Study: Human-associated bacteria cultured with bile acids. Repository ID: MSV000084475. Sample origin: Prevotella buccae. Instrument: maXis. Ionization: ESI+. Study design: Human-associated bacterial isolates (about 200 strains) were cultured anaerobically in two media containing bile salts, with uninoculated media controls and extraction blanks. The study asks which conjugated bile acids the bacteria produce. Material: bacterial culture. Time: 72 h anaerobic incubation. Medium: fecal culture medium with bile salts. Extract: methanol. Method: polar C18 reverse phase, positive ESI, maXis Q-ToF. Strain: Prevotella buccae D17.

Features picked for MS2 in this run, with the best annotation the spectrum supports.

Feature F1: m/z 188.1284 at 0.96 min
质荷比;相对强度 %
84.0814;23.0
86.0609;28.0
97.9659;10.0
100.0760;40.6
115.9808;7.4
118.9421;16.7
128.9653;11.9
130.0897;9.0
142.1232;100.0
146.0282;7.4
Likely formula C9H17NO3 ([M+H]+, ion C9H18NO3+).
Fragment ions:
  m/z 84.0814 C5H10N+
  m/z 86.0609 C4H8NO+
  m/z 100.0760 C5H10NO+
  m/z 142.1232 C8H16NO+

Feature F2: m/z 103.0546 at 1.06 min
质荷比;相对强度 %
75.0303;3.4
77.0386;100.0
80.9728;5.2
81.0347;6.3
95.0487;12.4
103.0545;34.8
Composition C8H7+; not identified further.
Fragment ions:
  m/z 77.0386 C6H5+
  m/z 103.0545 C8H7+ (precursor)

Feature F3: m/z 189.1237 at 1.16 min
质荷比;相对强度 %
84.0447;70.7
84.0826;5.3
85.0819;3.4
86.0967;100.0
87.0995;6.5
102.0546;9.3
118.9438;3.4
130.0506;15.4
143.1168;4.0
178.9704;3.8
Likely formula C8H16N2O3 ([M+H]+, ion C8H17N2O3+).
Fragment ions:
  m/z 84.0447 C4H6NO+
  m/z 86.0967 C5H12N+
  m/z 102.0546 C4H8NO2+
  m/z 130.0506 C5H8NO3+
Possible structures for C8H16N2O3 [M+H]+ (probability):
  Gly-Leu, CC(C)CC(NC(=O)CN)C(=O)O (33%)
  Gly-Ile, CCC(C)C(NC(=O)CN)C(=O)O (10%)
  other (57%)

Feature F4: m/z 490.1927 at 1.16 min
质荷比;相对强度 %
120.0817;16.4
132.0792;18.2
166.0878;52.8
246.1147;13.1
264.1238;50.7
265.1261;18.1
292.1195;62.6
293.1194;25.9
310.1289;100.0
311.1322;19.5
Likely formula C21H31NO12 ([M+H]+, ion C21H32NO12+).
Fragment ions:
  m/z 120.0817 C8H10N+
  m/z 264.1238 C14H18NO4+
  m/z 292.1195 C15H18NO5+
  m/z 310.1289 C15H20NO6+
Possible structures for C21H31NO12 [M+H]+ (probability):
  O=C(O)C(Cc1ccccc1)NCC1(O)OCC(O)C(OC2OC(CO)C(O)C(O)C2O)C1O (24%)
  O=C(O)C(Cc1ccccc1)NCC1(O)OC(CO)C(OC2OC(CO)C(O)C(O)C2O)C1O (in silico) (6%)
  other (70%)

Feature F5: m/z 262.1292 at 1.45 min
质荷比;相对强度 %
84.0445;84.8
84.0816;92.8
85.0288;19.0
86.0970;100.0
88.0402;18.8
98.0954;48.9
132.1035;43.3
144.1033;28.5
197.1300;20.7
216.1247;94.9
Likely formula C11H19NO6 ([M+H]+, ion C11H20NO6+). Class: Carboxylic acids and derivatives.
Fragment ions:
  m/z 84.0445 C4H6NO+
  m/z 84.0816 C5H10N+
  m/z 85.0288 C4H5O2+
  m/z 86.0970 C5H12N+
  m/z 88.0402 C3H6NO2+
  m/z 98.0954 C6H12N+

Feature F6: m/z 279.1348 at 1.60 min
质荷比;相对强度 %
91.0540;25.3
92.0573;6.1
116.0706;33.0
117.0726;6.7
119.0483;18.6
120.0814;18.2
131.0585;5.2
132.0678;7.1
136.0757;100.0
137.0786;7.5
[M+H]+ of C14H18N2O4. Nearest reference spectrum tyrosyl-proline, NC(Cc1ccc(O)cc1)C(=O)N1CCCC1C(=O)O; the fit is partial, so an isomer is as likely.
Fragment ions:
  m/z 91.0540 C7H7+
  m/z 116.0706 C5H10NO2+
  m/z 119.0483 C8H7O+
  m/z 120.0814 C8H10N+
  m/z 136.0757 C8H10NO+

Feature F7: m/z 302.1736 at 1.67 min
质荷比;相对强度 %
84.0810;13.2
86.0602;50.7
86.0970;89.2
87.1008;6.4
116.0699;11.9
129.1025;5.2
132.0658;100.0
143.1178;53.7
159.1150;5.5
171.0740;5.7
Likely formula C13H23N3O5 ([M+H]+, ion C13H24N3O5+). Class: Carboxylic acids and derivatives.
Fragment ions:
  m/z 84.0810 C5H10N+
  m/z 86.0602 C4H8NO+
  m/z 86.0970 C5H12N+
  m/z 116.0699 C5H10NO2+
  m/z 129.1025 C6H13N2O+
  m/z 132.0658 C5H10NO3+
  m/z 143.1178 C7H15N2O+
Possible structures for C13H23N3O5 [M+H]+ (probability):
  CC(C)CC(NC(=O)CN)C(=O)N1CC(O)CC1C(=O)O (27%)
  CCC(C)C(NC(=O)CN)C(=O)N1CC(O)CC1C(=O)O (in silico) (6%)
  other (67%)

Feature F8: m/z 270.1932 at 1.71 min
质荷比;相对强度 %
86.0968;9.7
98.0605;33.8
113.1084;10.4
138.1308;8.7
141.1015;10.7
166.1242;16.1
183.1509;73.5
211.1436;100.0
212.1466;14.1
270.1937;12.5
Likely formula C12H23N5O2 ([M+H]+, ion C12H24N5O2+). Class: Carboxylic acids and derivatives.
Fragment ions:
  m/z 86.0968 C5H12N+
  m/z 98.0605 C5H8NO+
  m/z 141.1015 C7H13N2O+
  m/z 211.1436 C11H19N2O2+
  m/z 270.1937 C12H24N5O2+ (precursor)
Possible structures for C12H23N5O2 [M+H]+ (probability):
  cyclo(L-Leu-Arg), CC(C)CC1NC(=O)C(CCCNC(=N)N)NC1=O (44%)
  CCC(C)C1NC(=O)C(CCCNC(=N)N)NC1=O (in silico) (7%)
  other (49%)

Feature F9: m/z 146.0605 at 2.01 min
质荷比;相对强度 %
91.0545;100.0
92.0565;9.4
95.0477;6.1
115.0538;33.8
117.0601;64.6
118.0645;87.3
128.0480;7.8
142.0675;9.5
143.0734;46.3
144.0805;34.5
Composition C9H8NO+; not identified further. Class: Indoles and derivatives. May be an in-source fragment.
Fragment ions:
  m/z 91.0545 C7H7+
  m/z 118.0645 C8H8N+

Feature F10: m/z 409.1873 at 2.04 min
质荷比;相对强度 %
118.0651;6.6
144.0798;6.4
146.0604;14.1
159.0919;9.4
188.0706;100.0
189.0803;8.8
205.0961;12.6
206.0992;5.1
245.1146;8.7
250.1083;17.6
Composition C22H25N4O4+; not identified further.
Fragment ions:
  m/z 118.0651 C8H8N+
  m/z 144.0798 C10H10N+
  m/z 146.0604 C9H8NO+
  m/z 159.0919 C10H11N2+
  m/z 188.0706 C11H10NO2+
  m/z 205.0961 C11H13N2O2+
  m/z 250.1083 C13H16NO4+

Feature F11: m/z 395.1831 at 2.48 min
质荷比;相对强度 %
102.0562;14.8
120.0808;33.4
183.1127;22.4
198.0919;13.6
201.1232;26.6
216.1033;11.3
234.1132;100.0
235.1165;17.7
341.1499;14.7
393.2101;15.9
Likely formula C19H26N2O7 ([M+H]+, ion C19H27N2O7+).
Fragment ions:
  m/z 120.0808 C8H10N+
  m/z 183.1127 C9H15N2O2+
  m/z 198.0919 C13H12NO+
  m/z 201.1232 C9H17N2O3+
  m/z 234.1132 C13H16NO3+
  m/z 341.1499 C19H21N2O4+

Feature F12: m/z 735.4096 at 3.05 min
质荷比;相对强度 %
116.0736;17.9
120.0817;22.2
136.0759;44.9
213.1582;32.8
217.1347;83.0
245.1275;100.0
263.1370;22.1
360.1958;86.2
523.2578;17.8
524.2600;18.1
Likely formula C39H54N6O8 ([M+H]+, ion C39H55N6O8+).
Fragment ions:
  m/z 120.0817 C8H10N+
  m/z 136.0759 C8H10NO+
  m/z 217.1347 C13H17N2O+
  m/z 245.1275 C14H17N2O2+
  m/z 360.1958 C24H26NO2+
  m/z 523.2578 C28H35N4O6+
Possible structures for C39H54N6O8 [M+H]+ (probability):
  CC(C)CC(N)C(=O)NC(C(=O)NC(Cc1ccc(O)cc1)C(=O)N1CCCC1C(=O)NC(Cc1ccccc1)C(=O)N1CCCC1C(=O)O)C(C)C (51%)
  other (49%)

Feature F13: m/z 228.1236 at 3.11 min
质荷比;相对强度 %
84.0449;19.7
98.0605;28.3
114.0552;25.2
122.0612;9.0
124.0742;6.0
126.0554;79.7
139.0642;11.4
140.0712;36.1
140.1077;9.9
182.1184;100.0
Likely formula C11H17NO4 ([M+H]+, ion C11H18NO4+). Class: Carboxylic acids and derivatives.
Fragment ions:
  m/z 84.0449 C4H6NO+
  m/z 98.0605 C5H8NO+
  m/z 114.0552 C5H8NO2+
  m/z 126.0554 C6H8NO2+
  m/z 140.0712 C7H10NO2+
  m/z 140.1077 C8H14NO+
  m/z 182.1184 C10H16NO2+

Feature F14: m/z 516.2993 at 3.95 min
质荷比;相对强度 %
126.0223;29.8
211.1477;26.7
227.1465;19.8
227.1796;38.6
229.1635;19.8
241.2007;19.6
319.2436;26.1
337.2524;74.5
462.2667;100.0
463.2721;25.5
Level 3: C26H45NO7S | [M+H]+ | Taurocholic acid or isomer | CC(CCC(=O)NCCS(=O)(=O)O)C1CCC2C3C(O)CC4CC(O)CCC4(C)C3CC(O)C12C.
Fragment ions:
  m/z 126.0223 C2H8NO3S+
  m/z 211.1477 C16H19+
  m/z 227.1465 C13H23OS+
  m/z 227.1796 C17H23+
  m/z 337.2524 C24H33O+
  m/z 462.2667 C26H40NO4S+

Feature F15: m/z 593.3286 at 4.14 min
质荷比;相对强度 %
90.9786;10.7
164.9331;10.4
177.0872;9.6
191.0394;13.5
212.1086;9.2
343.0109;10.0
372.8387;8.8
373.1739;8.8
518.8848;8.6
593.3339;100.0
No annotation.

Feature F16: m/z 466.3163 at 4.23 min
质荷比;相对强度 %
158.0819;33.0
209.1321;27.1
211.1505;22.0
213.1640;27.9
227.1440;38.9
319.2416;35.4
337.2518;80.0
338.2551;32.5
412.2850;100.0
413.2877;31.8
Formula C26H43NO6, ion [M+H]+. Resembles glycocholic acid (CC12CCC(O)CC1CC(O)C1C2CC(O)C2(C)C(C(C)CCC(=O)NCC(=O)O)CCC12) but not peak for peak; possibly an isomer.
Fragment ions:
  m/z 158.0819 C7H12NO3+
  m/z 209.1321 C16H17+
  m/z 213.1640 C16H21+
  m/z 227.1440 C16H19O+
  m/z 319.2416 C24H31+
  m/z 337.2518 C24H33O+
  m/z 412.2850 C26H38NO3+

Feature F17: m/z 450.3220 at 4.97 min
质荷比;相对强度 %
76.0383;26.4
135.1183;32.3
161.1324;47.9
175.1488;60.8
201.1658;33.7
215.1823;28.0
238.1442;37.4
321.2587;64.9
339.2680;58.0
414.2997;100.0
Level 3: C26H43NO5 | [M+H]+ | Glycoursodeoxycholic acid or isomer | CC(CCC(=O)NCC(=O)O)C1CCC2C3C(O)CC4CC(O)CCC4(C)C3CCC12C The spectrum does not separate it from glycodeoxycholic acid (CC(CCC(=O)NCC(=O)O)C1CCC2C3CCC4CC(O)CCC4(C)C3CC(O)C12C).
Fragment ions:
  m/z 161.1324 C12H17+
  m/z 175.1488 C13H19+
  m/z 238.1442 C13H20NO3+
  m/z 321.2587 C24H33+
  m/z 339.2680 C24H35O+
  m/z 414.2997 C26H40NO3+

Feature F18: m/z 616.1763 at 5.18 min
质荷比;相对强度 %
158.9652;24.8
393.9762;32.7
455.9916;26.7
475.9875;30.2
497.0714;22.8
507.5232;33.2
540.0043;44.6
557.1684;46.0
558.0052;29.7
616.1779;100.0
Not annotated.

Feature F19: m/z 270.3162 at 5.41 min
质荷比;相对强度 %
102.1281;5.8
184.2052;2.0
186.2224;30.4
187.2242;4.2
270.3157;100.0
Composition C18H40N+; not identified further. Class: Organonitrogen compounds.
Fragment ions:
  m/z 102.1281 C6H16N+
  m/z 184.2052 C12H26N+
  m/z 186.2224 C12H28N+
  m/z 270.3157 C18H40N+ (precursor)

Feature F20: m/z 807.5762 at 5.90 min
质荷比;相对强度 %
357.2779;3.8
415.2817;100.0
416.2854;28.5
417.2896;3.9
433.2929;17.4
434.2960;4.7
Composition C48H80NaO8+; not identified further.

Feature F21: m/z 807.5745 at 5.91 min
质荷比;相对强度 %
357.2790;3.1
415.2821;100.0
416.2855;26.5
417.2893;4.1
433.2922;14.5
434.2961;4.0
Composition C48H80NaO8+; not identified further.

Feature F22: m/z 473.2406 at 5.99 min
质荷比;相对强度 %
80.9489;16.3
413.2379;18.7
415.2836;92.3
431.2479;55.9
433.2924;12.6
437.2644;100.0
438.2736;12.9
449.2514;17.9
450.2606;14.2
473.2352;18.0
Not annotated.

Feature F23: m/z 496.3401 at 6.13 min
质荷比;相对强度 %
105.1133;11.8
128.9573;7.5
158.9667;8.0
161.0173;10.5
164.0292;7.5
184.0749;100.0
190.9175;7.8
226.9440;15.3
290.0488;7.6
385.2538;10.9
Composition C24H51NO7P+; not identified further. Class: Glycerophospholipids.
Fragment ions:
  m/z 184.0749 C12H10NO+

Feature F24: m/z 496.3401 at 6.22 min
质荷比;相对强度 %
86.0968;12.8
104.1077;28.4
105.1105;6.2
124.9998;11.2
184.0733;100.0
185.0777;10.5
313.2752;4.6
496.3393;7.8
lysophosphatidylcholine; LPC 16:0; C24H50NO7P; [M+H]+. The spectrum gives chain length, not branching or attachment site.
Fragment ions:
  m/z 86.0968 C5H12N+
  m/z 104.1077 C5H14NO+
  m/z 124.9998 C2H6O4P+
  m/z 184.0733 C5H15NO4P+
  m/z 313.2752 C19H37O3+
  m/z 496.3393 C24H51NO7P+ (precursor)
